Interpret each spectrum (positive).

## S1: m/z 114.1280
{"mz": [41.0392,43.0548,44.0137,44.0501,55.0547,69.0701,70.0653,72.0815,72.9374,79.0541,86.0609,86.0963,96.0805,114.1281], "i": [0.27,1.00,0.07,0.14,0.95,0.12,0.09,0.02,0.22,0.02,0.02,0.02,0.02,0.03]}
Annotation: Likely formula C7H15N ([M+H]+, ion C7H16N+). RT = 346 s.
Fragment ions: m/z 41.0392 C3H5+ (loss of C4H11N) | m/z 43.0548 C3H7+ (loss of C4H9N) | m/z 44.0501 C2H6N+ (loss of C5H10) | m/z 55.0547 C4H7+ (loss of C3H9N) | m/z 69.0701 C5H9+ (loss of C2H7N) | m/z 70.0653 C4H8N+ (loss of C3H8) | m/z 114.1281 precursor

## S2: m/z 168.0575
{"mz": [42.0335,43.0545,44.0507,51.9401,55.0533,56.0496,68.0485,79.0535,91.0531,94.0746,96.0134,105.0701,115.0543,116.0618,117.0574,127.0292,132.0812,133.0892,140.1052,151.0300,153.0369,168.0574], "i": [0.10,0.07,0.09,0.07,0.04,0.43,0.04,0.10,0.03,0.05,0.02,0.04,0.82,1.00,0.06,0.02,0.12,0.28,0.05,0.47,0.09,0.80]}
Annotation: Likely formula C9H10ClN ([M+H]+, ion C9H11ClN+). RT = 412 s.
Fragment ions: m/z 42.0335 C2H4N+ | m/z 43.0545 C3H7+ | m/z 55.0533 C4H7+ | m/z 56.0496 C3H6N+ | m/z 68.0485 C4H6N+ | m/z 79.0535 C6H7+ (loss of C3H4ClN) | m/z 105.0701 C8H9+ (loss of CH2ClN) | m/z 116.0618 C9H8+• | m/z 132.0812 C9H10N+ (loss of HCl) | m/z 133.0892 C9H11N+• | m/z 151.0300 C9H8Cl+ (loss of NH3) | m/z 168.0574 precursor

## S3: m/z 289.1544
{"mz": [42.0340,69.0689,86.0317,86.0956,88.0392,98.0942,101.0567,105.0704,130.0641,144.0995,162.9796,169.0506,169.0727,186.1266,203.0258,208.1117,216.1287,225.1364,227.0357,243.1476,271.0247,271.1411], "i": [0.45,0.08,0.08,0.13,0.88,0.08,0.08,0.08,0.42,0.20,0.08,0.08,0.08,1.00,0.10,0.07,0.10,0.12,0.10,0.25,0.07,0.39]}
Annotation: Likely formula C16H20N2O3 ([M+H]+, ion C16H21N2O3+). RT = 422 s.
Candidates for C16H20N2O3 [M+H]+, with the chance of each: CC(C)CC(NCC(=O)c1c[nH]c2ccccc12)C(=O)O (in silico), p=0.17 | something else, p=0.83
Fragment ions: m/z 42.0340 C2H4N+ | m/z 69.0689 C5H9+ | m/z 86.0956 C5H12N+ | m/z 88.0392 C3H6NO2+ | m/z 105.0704 C8H9+ | m/z 130.0641 C9H8N+ | m/z 186.1266 C13H16N+ | m/z 208.1117 C15H14N+ (loss of CH7NO3) | m/z 225.1364 C12H19NO3+• | m/z 243.1476 C15H19N2O+ (loss of CH2O2)

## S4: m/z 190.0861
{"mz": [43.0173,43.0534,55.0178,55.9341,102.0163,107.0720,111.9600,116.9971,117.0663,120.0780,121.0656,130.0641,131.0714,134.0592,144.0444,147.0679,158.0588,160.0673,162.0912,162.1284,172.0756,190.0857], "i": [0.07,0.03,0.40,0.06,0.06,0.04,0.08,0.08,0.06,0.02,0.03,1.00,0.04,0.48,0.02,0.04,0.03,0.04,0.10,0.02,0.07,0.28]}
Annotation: Likely formula C11H11NO2 ([M+H]+, ion C11H12NO2+). Class: Indoles and derivatives. RT = 443 s.
Candidates for C11H11NO2 [M+H]+, with the chance of each: Indole-3-propionic acid, O=C(O)CCc1c[nH]c2ccccc12, p=0.50 | something else, p=0.50
Fragment ions: m/z 43.0173 C2H3O+ | m/z 55.0178 C3H3O+ | m/z 130.0641 C9H8N+ (loss of C2H4O2) | m/z 134.0592 C8H8NO+ (loss of C3H4O) | m/z 162.0912 C10H12NO+ (loss of CO) | m/z 172.0756 C11H10NO+ (loss of H2O) | m/z 190.0857 precursor

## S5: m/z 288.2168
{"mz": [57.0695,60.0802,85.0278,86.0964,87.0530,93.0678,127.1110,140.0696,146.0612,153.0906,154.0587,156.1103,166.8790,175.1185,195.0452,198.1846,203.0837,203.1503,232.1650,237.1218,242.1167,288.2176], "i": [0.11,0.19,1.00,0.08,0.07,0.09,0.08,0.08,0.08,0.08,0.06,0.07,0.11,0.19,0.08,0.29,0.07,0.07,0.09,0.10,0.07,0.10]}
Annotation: Composition C15H30NO4+; not identified further. Class: Fatty Acyls. RT = 447 s.
Fragment ions: m/z 57.0695 C4H9+ | m/z 60.0802 C3H10N+ | m/z 85.0278 C4H5O2+ | m/z 86.0964 C5H12N+ | m/z 127.1110 C8H15O+ | m/z 140.0696 C7H10NO2+ | m/z 153.0906 C9H13O2+ | m/z 198.1846 C12H24NO+ (loss of C3H6O3) | m/z 288.2176 precursor

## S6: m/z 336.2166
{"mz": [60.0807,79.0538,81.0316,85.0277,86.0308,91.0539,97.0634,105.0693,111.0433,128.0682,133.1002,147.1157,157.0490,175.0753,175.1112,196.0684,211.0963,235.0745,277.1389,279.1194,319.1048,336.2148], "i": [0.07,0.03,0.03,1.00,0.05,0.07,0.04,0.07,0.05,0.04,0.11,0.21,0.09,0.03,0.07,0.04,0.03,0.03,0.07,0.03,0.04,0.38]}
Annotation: Composition C19H30NO4+; not identified further. Class: Fatty Acyls. RT = 480 s.
Fragment ions: m/z 60.0807 C3H10N+ | m/z 85.0277 C4H5O2+ | m/z 91.0539 C7H7+ | m/z 105.0693 C8H9+ | m/z 111.0433 C6H7O2+ | m/z 133.1002 C10H13+ | m/z 147.1157 C11H15+ | m/z 157.0490 C7H9O4+ | m/z 175.1112 C12H15O+ | m/z 336.2148 precursor

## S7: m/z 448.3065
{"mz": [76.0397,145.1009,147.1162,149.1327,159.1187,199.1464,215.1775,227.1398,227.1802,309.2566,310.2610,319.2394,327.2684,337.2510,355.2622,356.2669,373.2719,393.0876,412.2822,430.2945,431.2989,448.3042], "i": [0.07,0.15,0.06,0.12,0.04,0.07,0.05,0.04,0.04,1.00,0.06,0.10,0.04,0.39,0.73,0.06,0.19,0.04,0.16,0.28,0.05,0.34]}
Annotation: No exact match. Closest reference: 12-Ketolithocholic acid, CC(CCC(=O)O)C1CCC2C3CCC4CC(O)CCC4(C)C3CC(=O)C12C ([M+H]+ 391.2843), shifted by +57.0215 (+C2H3NO). Ion C26H42NO5+, neutral C26H41NO5. Likely change: a glycine residue added. The formula is firmer than the structure. RT = 609 s.
Fragment ions: m/z 145.1009 C11H13+ | m/z 147.1162 C11H15+ | m/z 149.1327 C11H17+ | m/z 227.1802 C17H23+ | m/z 309.2566 C23H33+ | m/z 327.2684 C23H35O+ | m/z 337.2510 C24H33O+ | m/z 355.2622 C24H35O2+ (loss of C2H7NO3) | m/z 373.2719 C24H37O3+ (loss of C2H5NO2) | m/z 412.2822 C26H38NO3+ (loss of 2 H2O) | m/z 430.2945 C26H40NO4+ (loss of H2O) | m/z 448.3042 precursor

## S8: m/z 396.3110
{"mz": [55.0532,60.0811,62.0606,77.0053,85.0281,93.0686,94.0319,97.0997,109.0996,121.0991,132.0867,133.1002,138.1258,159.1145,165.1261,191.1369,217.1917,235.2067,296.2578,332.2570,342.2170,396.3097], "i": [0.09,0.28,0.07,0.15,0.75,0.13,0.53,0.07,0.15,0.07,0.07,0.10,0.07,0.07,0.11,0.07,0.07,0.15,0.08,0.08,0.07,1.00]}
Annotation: Composition C23H42NO4+; not identified further. Class: Fatty Acyls. RT = 624 s.
Fragment ions: m/z 55.0532 C4H7+ | m/z 60.0811 C3H10N+ | m/z 62.0606 C2H8NO+ | m/z 85.0281 C4H5O2+ | m/z 133.1002 C10H13+ | m/z 235.2067 C16H27O+ | m/z 296.2578 C18H34NO2+ | m/z 332.2570 C21H34NO2+ (loss of C2H8O2) | m/z 396.3097 precursor

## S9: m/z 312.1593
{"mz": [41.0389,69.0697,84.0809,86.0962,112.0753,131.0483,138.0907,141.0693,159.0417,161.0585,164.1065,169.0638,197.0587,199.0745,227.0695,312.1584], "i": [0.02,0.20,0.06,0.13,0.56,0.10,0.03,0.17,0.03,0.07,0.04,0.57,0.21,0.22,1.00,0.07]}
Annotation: Level 3: related to the [M+H]+ ion of Piperine, O=C(C=CC=Cc1ccc2c(c1)OCO2)N1CCCCC1, with +C2H2 (+26.0157 Da). That gives C19H21NO3 ([M+H]+). Probably C2H2 more (two carbons and a double bond); the site is not known. Treat the relationship as a lead only. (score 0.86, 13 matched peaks). RT = 631 s.
Fragment ions: m/z 41.0389 C3H5+ | m/z 69.0697 C5H9+ | m/z 84.0809 C5H10N+ | m/z 86.0962 C5H12N+ | m/z 112.0753 C6H10NO+ | m/z 131.0483 C9H7O+ | m/z 138.0907 C8H12NO+ | m/z 141.0693 C11H9+ | m/z 169.0638 C12H9O+ | m/z 197.0587 C13H9O2+ | m/z 199.0745 C13H11O2+ | m/z 227.0695 C14H11O3+ (loss of C5H11N) | m/z 312.1584 precursor

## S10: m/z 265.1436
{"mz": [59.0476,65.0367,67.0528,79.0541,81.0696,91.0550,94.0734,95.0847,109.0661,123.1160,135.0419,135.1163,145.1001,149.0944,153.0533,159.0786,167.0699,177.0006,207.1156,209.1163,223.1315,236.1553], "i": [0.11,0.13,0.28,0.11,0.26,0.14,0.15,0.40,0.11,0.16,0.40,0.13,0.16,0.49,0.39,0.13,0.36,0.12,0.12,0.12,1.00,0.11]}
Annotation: Composition C15H21O4+; not identified further. RT = 650 s.
Fragment ions: m/z 79.0541 C6H7+ | m/z 81.0696 C6H9+ | m/z 91.0550 C7H7+ | m/z 95.0847 C7H11+ | m/z 123.1160 C9H15+ | m/z 135.1163 C10H15+ | m/z 145.1001 C11H13+ | m/z 167.0699 C9H11O3+ (loss of C6H10O) | m/z 209.1163 C12H17O3+ (loss of C3H4O) | m/z 223.1315 C13H19O3+ (loss of C2H2O)

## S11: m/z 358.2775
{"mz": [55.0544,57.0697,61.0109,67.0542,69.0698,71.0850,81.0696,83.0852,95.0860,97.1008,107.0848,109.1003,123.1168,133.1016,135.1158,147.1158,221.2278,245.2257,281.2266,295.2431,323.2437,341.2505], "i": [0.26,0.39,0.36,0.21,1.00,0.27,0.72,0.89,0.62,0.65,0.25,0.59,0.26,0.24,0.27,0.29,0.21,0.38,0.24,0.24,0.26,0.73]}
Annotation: Level 4: C20H39NO2S | [M+H]+. RT = 654 s.
Fragment ions: m/z 55.0544 C4H7+ | m/z 57.0697 C4H9+ | m/z 61.0109 C2H5S+ | m/z 67.0542 C5H7+ | m/z 69.0698 C5H9+ | m/z 71.0850 C5H11+ | m/z 81.0696 C6H9+ | m/z 83.0852 C6H11+ | m/z 95.0860 C7H11+ | m/z 97.1008 C7H13+ | m/z 107.0848 C8H11+ | m/z 109.1003 C8H13+ | m/z 123.1168 C9H15+ | m/z 133.1016 C10H13+ | m/z 135.1158 C10H15+ | m/z 147.1158 C11H15+ | m/z 245.2257 C18H29+ | m/z 341.2505 C20H37O2S+ (loss of NH3)

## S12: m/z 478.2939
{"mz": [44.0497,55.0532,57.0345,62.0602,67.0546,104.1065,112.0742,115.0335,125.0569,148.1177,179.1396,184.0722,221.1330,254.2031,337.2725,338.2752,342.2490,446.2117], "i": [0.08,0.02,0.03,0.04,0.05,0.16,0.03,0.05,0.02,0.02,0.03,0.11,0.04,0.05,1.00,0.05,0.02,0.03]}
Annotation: Composition C23H45NO7P+; not identified further. Class: Glycerophospholipids. RT = 693 s.
Fragment ions: m/z 44.0497 C2H6N+ | m/z 67.0546 C5H7+ | m/z 104.1065 C5H14NO+ | m/z 184.0722 C5H15NO4P+ | m/z 337.2725 C21H37O3+

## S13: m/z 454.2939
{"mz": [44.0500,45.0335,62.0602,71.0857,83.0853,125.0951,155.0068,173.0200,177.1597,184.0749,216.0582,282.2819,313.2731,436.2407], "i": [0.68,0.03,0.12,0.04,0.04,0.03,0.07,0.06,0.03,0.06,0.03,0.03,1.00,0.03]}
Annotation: Composition C21H45NO7P+; not identified further. Class: Glycerophospholipids. RT = 707 s.
Fragment ions: m/z 44.0500 C2H6N+ | m/z 62.0602 C2H8NO+ | m/z 71.0857 C5H11+ | m/z 173.0200 C3H10O6P+ | m/z 184.0749 C12H10NO+ | m/z 313.2731 C19H37O3+

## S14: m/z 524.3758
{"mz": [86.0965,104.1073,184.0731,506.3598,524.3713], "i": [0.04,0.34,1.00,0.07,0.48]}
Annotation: Composition C26H55NO7P+; not identified further. Class: Glycerophospholipids. RT = 731 s.
Fragment ions: m/z 104.1073 C5H14NO+ | m/z 184.0731 C5H15NO4P+ | m/z 506.3598 C26H53NO6P+ (loss of H2O) | m/z 524.3713 precursor

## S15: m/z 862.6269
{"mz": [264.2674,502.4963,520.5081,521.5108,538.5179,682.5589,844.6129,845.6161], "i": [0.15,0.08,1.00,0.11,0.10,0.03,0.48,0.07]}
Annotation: Likely formula C46H87NO13 ([M+H]+, ion C46H88NO13+). Class: Sphingolipids. RT = 797 s.
Fragment ions: m/z 264.2674 C18H34N+ | m/z 502.4963 C34H64NO+ | m/z 520.5081 C34H66NO2+ | m/z 538.5179 C34H68NO3+ | m/z 844.6129 C46H86NO12+ (loss of H2O)

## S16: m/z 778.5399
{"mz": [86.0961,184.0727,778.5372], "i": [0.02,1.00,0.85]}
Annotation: Likely formula C44H76NO8P ([M+H]+, ion C44H77NO8P+). Class: Glycerophospholipids. RT = 816 s.
Fragment ions: m/z 184.0727 C5H15NO4P+ | m/z 778.5372 precursor

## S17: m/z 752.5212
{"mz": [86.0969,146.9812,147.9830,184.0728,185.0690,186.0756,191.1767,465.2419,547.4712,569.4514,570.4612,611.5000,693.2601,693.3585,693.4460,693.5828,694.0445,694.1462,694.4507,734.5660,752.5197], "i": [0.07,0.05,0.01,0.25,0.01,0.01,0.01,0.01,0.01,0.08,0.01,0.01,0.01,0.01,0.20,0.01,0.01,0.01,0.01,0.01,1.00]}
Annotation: Composition C40H76NNaO8P+; not identified further. Class: Glycerophospholipids. RT = 825 s.
Fragment ions: m/z 86.0969 C5H12N+ | m/z 146.9812 C2H5NaO4P+ | m/z 693.4460 C37H67NaO8P+ (loss of C3H9N) | m/z 752.5197 precursor

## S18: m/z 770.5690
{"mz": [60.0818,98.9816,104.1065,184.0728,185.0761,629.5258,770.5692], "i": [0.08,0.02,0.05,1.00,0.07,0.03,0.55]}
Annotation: Composition C43H81NO8P+; not identified further. Class: Glycerophospholipids. RT = 844 s.
Fragment ions: m/z 104.1065 C5H14NO+ | m/z 184.0728 C5H15NO4P+ | m/z 770.5692 precursor

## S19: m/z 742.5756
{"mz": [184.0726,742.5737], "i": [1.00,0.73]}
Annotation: Likely formula C42H80NO7P ([M+H]+, ion C42H81NO7P+). Class: Glycerophospholipids. RT = 872 s.
Fragment ions: m/z 184.0726 C5H15NO4P+ | m/z 742.5737 precursor

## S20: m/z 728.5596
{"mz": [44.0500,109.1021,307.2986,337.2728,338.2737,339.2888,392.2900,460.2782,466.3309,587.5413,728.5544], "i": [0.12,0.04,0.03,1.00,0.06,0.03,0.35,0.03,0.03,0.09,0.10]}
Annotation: Likely formula C41H78NO7P ([M+H]+, ion C41H79NO7P+). Class: Glycerophospholipids. RT = 908 s.
Fragment ions: m/z 44.0500 C2H6N+ | m/z 337.2728 C21H37O3+ | m/z 392.2900 C20H43NO4P+ | m/z 587.5413 C39H71O3+ | m/z 728.5544 precursor

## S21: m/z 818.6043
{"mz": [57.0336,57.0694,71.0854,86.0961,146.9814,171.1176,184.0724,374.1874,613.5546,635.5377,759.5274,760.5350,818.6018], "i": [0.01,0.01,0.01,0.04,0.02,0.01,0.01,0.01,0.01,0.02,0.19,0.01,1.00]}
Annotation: Likely formula C46H86NO7P ([M+Na]+, ion C46H86NNaO7P+). Class: Glycerophospholipids. RT = 931 s.
Fragment ions: m/z 71.0854 C5H11+ | m/z 86.0961 C5H12N+ | m/z 146.9814 C2H5NaO4P+ | m/z 759.5274 C43H77NaO7P+ (loss of C3H9N) | m/z 818.6018 precursor

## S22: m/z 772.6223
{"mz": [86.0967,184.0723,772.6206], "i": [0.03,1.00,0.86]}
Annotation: Lipid PC O-36:2 (C44H86NO7P, [M+H]+); chains and positions are not fixed. RT = 937 s.
Fragment ions: m/z 184.0723 C5H15NO4P+ | m/z 772.6206 precursor

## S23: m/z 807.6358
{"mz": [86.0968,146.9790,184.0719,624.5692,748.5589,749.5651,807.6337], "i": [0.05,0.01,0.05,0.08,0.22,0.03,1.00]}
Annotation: Likely formula C45H89N2O6P ([M+Na]+, ion C45H89N2NaO6P+). Class: Sphingolipids. RT = 941 s.
Fragment ions: m/z 86.0968 C5H12N+ | m/z 748.5589 C42H80NNaO6P+ (loss of C3H9N) | m/z 807.6337 precursor

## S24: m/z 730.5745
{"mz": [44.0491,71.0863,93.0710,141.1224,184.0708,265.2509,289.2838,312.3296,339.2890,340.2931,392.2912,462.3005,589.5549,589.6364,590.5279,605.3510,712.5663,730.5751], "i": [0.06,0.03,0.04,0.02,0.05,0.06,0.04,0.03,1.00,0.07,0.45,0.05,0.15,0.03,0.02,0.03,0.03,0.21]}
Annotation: Composition C41H81NO7P+; not identified further. Class: Glycerophospholipids. RT = 943 s.
Fragment ions: m/z 44.0491 C2H6N+ | m/z 265.2509 C18H33O+ | m/z 339.2890 C21H39O3+ | m/z 392.2912 C20H43NO4P+ | m/z 589.5549 C39H73O3+ | m/z 730.5751 precursor

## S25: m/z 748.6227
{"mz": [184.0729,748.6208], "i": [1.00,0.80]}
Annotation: Level 3: PC O-34:0 | C42H86NO7P | [M+H]+. Only the total of carbons and double bonds is known. RT = 973 s.
Fragment ions: m/z 184.0729 C5H15NO4P+ | m/z 748.6208 precursor

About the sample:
Sample origin: Homo sapiens
Instrument: 6545 Q-TOF LC/MS
Dataset: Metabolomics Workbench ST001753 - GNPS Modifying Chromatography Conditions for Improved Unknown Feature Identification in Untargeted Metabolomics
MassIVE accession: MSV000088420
